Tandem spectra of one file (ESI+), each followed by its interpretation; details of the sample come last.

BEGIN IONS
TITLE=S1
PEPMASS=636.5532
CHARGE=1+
601.516 100 C39H69O4+ (H2O + NH3 lost)
339.288 77 C21H39O3+
636.553 77 precursor
337.273 69 C21H37O3+
619.526 25 C39H71O5+ (NH3 lost)
263.236 4
END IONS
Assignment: Fragments are those of a diacylglycerol. Mass fits DG 18:1_18:2, C39H70O5, as [M+NH4]+. Double-bond positions are not determined. tR 7.7 min.

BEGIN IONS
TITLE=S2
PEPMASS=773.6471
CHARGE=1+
746.601 100
184.073 99 C5H15NO4P+
605.547 17
185.076 9
771.154 3
END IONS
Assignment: Fragments are those of a sphingomyelin. Mass fits SM 39:1;O2, C44H89N2O6P, as [M+H]+. tR 7.5 min.

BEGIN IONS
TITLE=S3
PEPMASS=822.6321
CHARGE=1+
822.630 100 precursor
820.618 26
184.073 19 C5H15NO4P+
762.595 1
800.611 1
185.076 1
764.601 1
END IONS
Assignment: [M+H]+ of PC O-40:5, C48H88NO7P (rule-based lipid annotation). tR 7.4 min.

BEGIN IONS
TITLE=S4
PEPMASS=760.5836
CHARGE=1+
760.576 100 precursor
184.072 42 C5H15NO4P+
758.147 12
185.065 4
125.000 4 C2H6O4P+
496.337 4 C24H51NO7P+
184.958 4
185.167 3
184.862 2
758.567 2
86.098 2
504.342 2
184.850 2
577.514 2
END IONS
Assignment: Lipid: PC 34:1 (C42H82NO8P, [M+H]+). tR 6.9 min.

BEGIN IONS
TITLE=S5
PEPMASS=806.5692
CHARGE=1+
806.562 100 precursor
184.072 33 C5H15NO4P+
803.983 7
125.000 2 C2H6O4P+
184.959 2
185.065 2
496.337 2 C24H51NO7P+
794.564 1
185.167 1
184.863 1
623.496 1
184.850 1
86.098 1
550.324 1
END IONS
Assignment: PC 38:6, C46H80NO8P, [M+H]+; phosphatidylcholine by its class-specific fragments. tR 6.3 min.

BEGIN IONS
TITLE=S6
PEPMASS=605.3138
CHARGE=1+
605.312 100 precursor
279.114 22 C15H20O3P+
335.177 17 C19H28O3P+
271.205 8 C19H27O+
223.052 6 C11H12O3P+
549.250 4
297.124 3
215.142 3 C15H19O+
493.188 3
343.085 2
241.062 2
603.376 1
243.173 1 C17H23O+
361.096 1
END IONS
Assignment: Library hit: Bis (2,4-di-tert-butylphenyl) pentaerythritol diphosphite; C33H50O6P2; [M+H]+; C(C)(C)(C)c1cc(C(C)(C)C)ccc1OP1OCC2(CO1)COP(Oc1ccc(C(C)(C)C)cc1C(C)(C)C)OC2. tR 7.4 min.

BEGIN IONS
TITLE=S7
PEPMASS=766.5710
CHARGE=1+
766.572 100 precursor
762.581 67
758.567 49
184.073 48 C5H15NO4P+
761.574 41
763.580 16
760.574 3
186.076 3
625.511 3
185.076 2
581.539 2
END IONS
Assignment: Lipid: PC O-36:5 (C44H80NO7P, [M+H]+). tR 6.4 min.

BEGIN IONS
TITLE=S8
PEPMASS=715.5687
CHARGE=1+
715.569 100 precursor
184.072 68 C5H15NO4P+
594.483 55 C32H69NO6P+
697.555 3
124.999 2
END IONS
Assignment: SM 35:2;O2, C40H79N2O6P, [M+H]+; sphingomyelin by its class-specific fragments. tR 5.9 min.

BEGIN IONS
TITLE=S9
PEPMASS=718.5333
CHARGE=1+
577.516 100 C37H69O4+
184.072 52 C5H15NO4P+
END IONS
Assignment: Composition C39H77NO8P+; not identified further. Class: Glycerophospholipids. Estimated probability 1.00. tR 6.9 min.

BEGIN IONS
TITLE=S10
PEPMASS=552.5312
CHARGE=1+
534.522 100 C35H68NO2+ (H2O lost)
264.268 76 C18H34N+
552.533 16 precursor
516.512 10 C35H66NO+ (2 H2O lost)
282.279 10 C18H36NO+
252.268 6 C17H34N+
504.511 3
END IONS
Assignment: ceramide; Cer 18:1;O2/17:0; C35H69NO3; [M+H]+. Double-bond positions are not determined. tR 7.3 min.

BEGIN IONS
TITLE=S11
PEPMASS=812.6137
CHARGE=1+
812.611 100 precursor
184.073 35 C5H15NO4P+
810.011 6
796.611 2
184.960 2
185.071 1
125.000 1 C2H6O4P+
524.370 1 C26H55NO7P+
184.851 1
END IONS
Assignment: Fragments are those of a phosphatidylcholine. Mass fits PC 38:3, C46H86NO8P, as [M+H]+. Sum composition; the individual chains are not resolved. tR 7.3 min.

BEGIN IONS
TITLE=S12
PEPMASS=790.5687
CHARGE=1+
790.572 100 precursor
787.593 40
184.073 26 C5H15NO4P+
786.588 10
649.514 3
185.076 2
186.077 1
END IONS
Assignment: Lipid: PC O-38:7 (C46H80NO7P, [M+H]+). Sum composition; the individual chains are not resolved. tR 6.6 min.

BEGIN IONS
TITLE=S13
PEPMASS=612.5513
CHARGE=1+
577.515 100 C37H69O4+ (H2O + NH3 lost)
313.272 52 C19H37O3+
339.287 46 C21H39O3+
612.555 24 precursor
595.524 6
239.236 3
135.118 2
595.490 2
END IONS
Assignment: Level 3: DG 16:0_18:1 | C37H70O5 | [M+NH4]+. tR 8.0 min.

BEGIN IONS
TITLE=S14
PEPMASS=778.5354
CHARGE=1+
778.536 100 precursor
727.572 38
184.073 29 C5H15NO4P+
711.539 5
727.504 2
652.465 1
END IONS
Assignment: PC 36:6, C44H76NO8P, [M+H]+; phosphatidylcholine by its class-specific fragments. Sum composition; the individual chains are not resolved. tR 5.6 min.

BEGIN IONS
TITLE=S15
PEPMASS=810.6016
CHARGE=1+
810.592 100 precursor
184.072 34 C5H15NO4P+
808.001 5
184.960 2
124.999 1 C2H6O4P+
524.368 1
185.068 1
185.166 1
184.849 1
END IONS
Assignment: phosphatidylcholine; PC 38:4; C46H84NO8P; [M+H]+. Only the total of carbons and double bonds is known. tR 7.0 min.

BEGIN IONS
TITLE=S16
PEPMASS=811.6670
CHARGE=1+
811.660 100 precursor
184.073 58 C5H15NO4P+
793.654 8 C47H90N2O5P+ (H2O lost)
809.064 5
772.615 3
184.960 2
125.000 2
185.070 2
END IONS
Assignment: Fragments are those of a sphingomyelin. Mass fits SM 42:3;O2, C47H91N2O6P, as [M+H]+. tR 7.5 min.

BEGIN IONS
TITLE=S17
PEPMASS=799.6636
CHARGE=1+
799.663 100 precursor
184.073 37 C5H15NO4P+
774.633 28
784.579 25
766.649 9
577.515 5
784.658 4
604.600 4 C40H78NO2+
264.267 2 C18H34N+
612.550 1
586.588 1
339.287 1
781.653 1
313.272 1
END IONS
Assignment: sphingomyelin; SM 41:2;O2; C46H91N2O6P; [M+H]+. tR 8.0 min.

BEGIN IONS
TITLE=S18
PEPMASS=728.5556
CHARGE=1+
728.556 100 precursor
337.273 58 C21H37O3+
599.499 21 C39H67O4+
392.290 18 C20H43NO4P+
634.537 17
617.510 14
587.537 12 C39H71O3+
339.288 10 C21H39O3+
390.275 3 C20H41NO4P+
335.256 3 C21H35O3+
515.410 3
460.279 3 C23H43NO6P+
307.298 2
710.540 1
END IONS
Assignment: Ion C41H79NO7P+, likely [M+H]+ of C41H78NO7P; structure open. Class: Glycerophospholipids. Estimated probability 0.99. tR 7.4 min.

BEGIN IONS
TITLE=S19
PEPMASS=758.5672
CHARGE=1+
749.552 100
721.578 90
758.564 76 precursor
704.516 71 C42H73O6P+•
184.073 61 C5H15NO4P+
690.484 24
566.489 23 C31H69NO5P+
704.567 17
616.165 3
186.077 2
185.076 2
END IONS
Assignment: Lipid: PC 34:2 (C42H80NO8P, [M+H]+). tR 5.6 min.

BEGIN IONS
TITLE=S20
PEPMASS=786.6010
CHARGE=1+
786.591 100 precursor
184.072 39 C5H15NO4P+
784.080 12
524.367 4 C26H55NO7P+
184.858 4
125.000 4 C2H6O4P+
185.064 3
184.958 3
185.166 3
603.530 2
86.097 2
502.325 2
506.356 1
187.992 1
END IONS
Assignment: PC 36:2, C44H84NO8P, [M+H]+; phosphatidylcholine by its class-specific fragments. tR 7.0 min.

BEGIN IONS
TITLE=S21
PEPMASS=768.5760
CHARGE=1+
579.532 100 C37H71O4+
764.541 28
768.574 23 precursor
759.568 13
623.499 13 C34H72O7P+
184.072 9
760.571 8
751.540 5
758.563 3
761.573 3
END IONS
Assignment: PG 34:0, C40H79O10P, [M+NH4]+; phosphatidylglycerol (or its isomer BMP) by its class-specific fragments. Only the total of carbons and double bonds is known. tR 6.3 min.

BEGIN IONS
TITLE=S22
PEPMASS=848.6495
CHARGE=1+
848.647 100 precursor
787.663 35
184.073 23 C5H15NO4P+
839.691 19
827.694 7
845.713 5
790.627 5 C48H87O6P+•
815.686 4
787.595 4 C48H84O6P+ (C2H7NO lost)
845.628 3
839.627 3
786.580 1
END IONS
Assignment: [M+H]+ of PC O-42:6, C50H90NO7P (rule-based lipid annotation). Only the total of carbons and double bonds is known. tR 8.1 min.

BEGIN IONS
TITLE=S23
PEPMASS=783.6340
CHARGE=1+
783.622 100
184.073 35 C5H15NO4P+
763.592 14
724.494 2
600.502 2
185.076 2
781.107 1
765.624 1
762.589 1
END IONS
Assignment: Fragments are those of a sphingomyelin. Mass fits SM 40:3;O2, C45H87N2O6P, as [M+H]+. Only the total of carbons and double bonds is known. tR 6.9 min.

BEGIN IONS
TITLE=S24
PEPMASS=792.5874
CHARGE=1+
792.586 100 precursor
785.581 74
184.073 40 C5H15NO4P+
758.564 17 C46H79O6P+•
759.566 12
784.572 2
185.075 2
END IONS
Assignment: [M+H]+ of PC O-38:6, C46H82NO7P (rule-based lipid annotation). tR 6.4 min.

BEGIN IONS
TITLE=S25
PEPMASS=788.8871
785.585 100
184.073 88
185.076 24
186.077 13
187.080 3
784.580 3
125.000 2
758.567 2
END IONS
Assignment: No confident match or formula. tR 6.6 min.

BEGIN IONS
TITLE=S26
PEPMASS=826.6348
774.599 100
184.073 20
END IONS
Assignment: No confident match or formula. tR 7.3 min.

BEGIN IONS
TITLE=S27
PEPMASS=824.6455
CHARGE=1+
824.648 100 precursor
184.073 31 C5H15NO4P+
813.680 28
795.672 1
776.586 1
814.684 1
652.594 1
END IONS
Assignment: ether phosphatidylcholine; PC O-40:4; C48H90NO7P; [M+H]+. tR 7.9 min.

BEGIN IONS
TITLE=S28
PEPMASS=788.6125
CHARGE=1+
788.611 100 precursor
184.073 38 C5H15NO4P+
786.088 4
185.075 1
125.000 1
524.368 1
184.960 1
END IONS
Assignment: Lipid: PC 36:1 (C44H86NO8P, [M+H]+). Sum composition; the individual chains are not resolved. tR 7.6 min.

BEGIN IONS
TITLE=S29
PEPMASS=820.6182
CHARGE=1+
820.617 100 precursor
184.073 19 C5H15NO4P+
800.612 16
762.595 3 C46H83O6P+•
794.601 2 C46H85NO7P+ (C2H2 lost)
817.985 1
END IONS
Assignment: ether phosphatidylcholine; PC O-40:6; C48H86NO7P; [M+H]+. tR 7.4 min.

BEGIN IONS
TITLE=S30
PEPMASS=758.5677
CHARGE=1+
758.560 100 precursor
184.072 42 C5H15NO4P+
756.140 14
496.337 5 C24H51NO7P+
125.000 5 C2H6O4P+
184.859 4
185.064 4
184.958 4
185.166 4
575.499 2 C37H67O4+
86.098 2
502.326 2 C26H49NO6P+
478.326 1
END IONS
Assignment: Level 3: PC 34:2 | C42H80NO8P | [M+H]+. tR 6.5 min.

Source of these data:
Organism or sample type: Homo sapiens
Material: plasma
Study: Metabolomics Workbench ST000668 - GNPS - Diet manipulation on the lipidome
